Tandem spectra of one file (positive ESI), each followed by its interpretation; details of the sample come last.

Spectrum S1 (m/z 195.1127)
70.067=0.34 (C4H8N+)
98.060=0.33 (C5H8NO+)
103.054=0.09 (C8H7+)
109.076=0.12 (C6H9N2+)
121.065=0.23 (C8H9O+)
122.097=0.25 (C8H12N+)
125.070=0.75 (C6H9N2O+)
126.054=0.07 (C6H8NO2+)
126.072=0.08
135.043=0.10 (C8H7O2+)
135.091=0.09 (C8H11N2+)
139.089=0.09
150.090=0.09 (C9H12NO+)
154.073=0.23
167.118=0.56 (C9H15N2O+)
168.123=0.12
193.095=0.06
195.112=1.00 (precursor)
Identity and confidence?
Likely formula C10H14N2O2 ([M+H]+, ion C10H15N2O2+). Estimated probability 0.93. Eluted at 27 s.
Structure candidates for C10H14N2O2 [M+H]+, most likely first: O=C1C2CCCN2C(=O)C2CCCN12, p=0.28 | C=CCC1NC(=O)C2CCCN2C1=O, p=0.18 | none of these, p=0.54

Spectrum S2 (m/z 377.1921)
114.091=0.03
116.070=0.09 (C5H10NO2+)
150.092=0.16 (C9H12NO+)
180.102=0.07 (C10H14NO2+)
198.112=0.21 (C10H16NO3+)
199.119=0.04
215.140=0.06 (C10H19N2O3+)
216.123=1.00 (C10H18NO4+)
217.125=0.09
234.133=0.05 (C10H20NO5+)
242.102=0.06 (C11H16NO5+)
293.149=0.28 (C15H21N2O4+)
294.152=0.05
295.165=0.03
323.161=0.03
341.170=0.26 (C16H25N2O6+)
342.174=0.05
359.181=0.06 (C16H27N2O7+)
Annotation?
Likely formula C16H28N2O8 ([M+H]+, ion C16H29N2O8+). Estimated probability 0.99. Eluted at 28 s.
Structure candidates for C16H28N2O8 [M+H]+, most likely first: CC(C)C(NCC(=O)C(O)C(O)C(O)CO)C(=O)N1CCCC1C(=O)O (in silico), p=0.14 | none of these, p=0.86

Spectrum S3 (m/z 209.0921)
70.066=0.08 (C4H8N+)
77.039=0.08 (C6H5+)
84.044=0.11 (C4H6NO+)
91.053=0.10 (C7H7+)
93.069=0.07 (C7H9+)
95.050=0.11 (C6H7O+)
103.054=0.17 (C8H7+)
105.034=1.00 (C7H5O+)
117.069=0.07 (C9H9+)
121.065=0.54 (C8H9O+)
122.067=0.08
125.071=0.20 (C6H9N2O+)
126.056=0.07 (C6H8NO2+)
145.065=0.21
149.059=0.41 (C9H9O2+)
155.060=0.09 (C10H7N2+)
162.090=0.07
181.096=0.31 (C9H13N2O2+)
What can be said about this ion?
Ion formula probably C10H13N2O3+. Estimated probability 0.89. Eluted at 29 s.

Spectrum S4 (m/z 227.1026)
70.065=0.30 (C4H8N+ pyrrolinium (proline/pyrrolidine immonium))
84.045=1.00 (C4H6NO+)
85.048=0.06
105.034=0.10
116.071=0.83 (C5H10NO2+)
117.074=0.04
125.072=0.09
149.060=0.09
181.097=0.30 (C9H13N2O2+)
182.098=0.05
209.091=0.09 (C10H13N2O3+)
227.103=0.05 (precursor)
What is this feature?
Putatively PyroGlu-Pro (C10H14N2O4, [M+H]+): O=C1CCC(C(=O)N2CCCC2C(=O)O)N1 A positional isomer or stereoisomer could give the same spectrum. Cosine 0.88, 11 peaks. Eluted at 30 s.

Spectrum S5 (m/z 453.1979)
84.045=0.05 (C4H6NO+)
116.071=0.41 (C5H10NO2+)
180.076=0.03
181.097=0.18 (C9H13N2O2+)
209.092=0.35 (C10H13N2O3+)
210.095=0.05
227.103=1.00 (C10H15N2O4+)
228.106=0.13
What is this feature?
Ion formula C20H29N4O8+; adduct and structure open. Estimated probability 0.93. Eluted at 32 s.

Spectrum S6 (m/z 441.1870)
114.055=0.11 (C5H8NO2+)
116.070=0.21 (C5H10NO2+)
136.076=0.20 (C8H10NO+)
138.055=0.06 (C7H8NO2+)
148.076=0.08 (C9H10NO+)
160.074=0.05 (C10H10NO+)
214.085=0.08 (C13H12NO2+)
227.102=0.07 (C10H15N2O4+)
262.108=0.14 (C14H16NO4+)
279.135=0.11 (C14H19N2O4+)
280.118=1.00 (C14H18NO5+)
281.119=0.19
298.128=0.07 (C14H20NO6+)
357.144=0.37 (C19H21N2O5+)
358.149=0.08
405.166=0.49 (C20H25N2O7+)
406.169=0.12
423.176=0.12 (C20H27N2O8+)
Best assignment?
Likely formula C20H28N2O9 ([M+H]+, ion C20H29N2O9+). Estimated probability 0.96. Eluted at 34 s.
Structure candidates for C20H28N2O9 [M+H]+, most likely first: O=C(CNC(Cc1ccc(O)cc1)C(=O)N1CCCC1C(=O)O)C(O)C(O)C(O)CO (in silico), p=0.07 | O=C(O)C1CCCN1C(=O)C(Cc1ccc(O)cc1)NCC1(O)OC(CO)C(O)C1O (in silico), p=0.06 | none of these, p=0.87

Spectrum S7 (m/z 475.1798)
116.070=0.05 (C5H10NO2+)
198.112=0.07
213.124=0.09
215.139=0.05
216.123=0.18
217.126=0.03
227.103=0.08
247.143=0.03
249.085=1.00
250.088=0.14
267.096=0.03
283.059=0.03
295.164=0.09
390.202=0.04
438.225=0.05
473.132=0.07
Annotation?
Ion formula C20H28N4NaO8+; adduct and structure open. Estimated probability 0.96. Eluted at 35 s.

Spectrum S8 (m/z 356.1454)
70.065=0.10 (C4H8N+)
84.044=0.37 (C4H6NO+)
102.056=0.22 (C4H8NO2+)
105.033=0.13 (C7H5O+)
116.071=1.00 (C5H10NO2+)
117.075=0.06
129.066=0.07 (C5H9N2O2+)
141.102=0.03
163.076=0.09 (C10H11O2+)
167.082=0.35 (C8H11N2O2+)
168.085=0.03
178.074=0.04
195.076=0.26 (C9H11N2O3+)
213.088=0.15 (C9H13N2O4+)
216.123=0.06 (C10H18NO4+)
224.079=0.03
227.104=0.15 (C10H15N2O4+)
241.082=0.05 (C10H13N2O5+)
Identity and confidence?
Ion formula C15H22N3O7+; adduct and structure open. Estimated probability 0.99. Eluted at 43 s.
Structure candidates, most likely first: Glu-Glu-Pro, NC(CCC(=O)O)C(=O)NC(CCC(=O)O)C(=O)N1CCCC1C(=O)O as [M+H-H2O]+, p=0.19 | O=C(O)CCC(NC(=O)C1CCC(=O)N1)C(=O)N1CCCC1C(=O)O as [M+H]+ (in silico), p=0.15 | none of these, p=0.66

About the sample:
Organism: Homo sapiens
Mass spectrometer: maXis
Study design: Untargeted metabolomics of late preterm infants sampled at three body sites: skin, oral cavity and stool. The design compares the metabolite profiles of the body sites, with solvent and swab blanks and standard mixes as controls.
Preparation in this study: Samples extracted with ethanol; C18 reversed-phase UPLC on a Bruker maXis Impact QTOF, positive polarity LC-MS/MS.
Clinical group: healthy late preterm infant
Material: feces
Method: C18 RP-UPLC maXis Impact positive mode
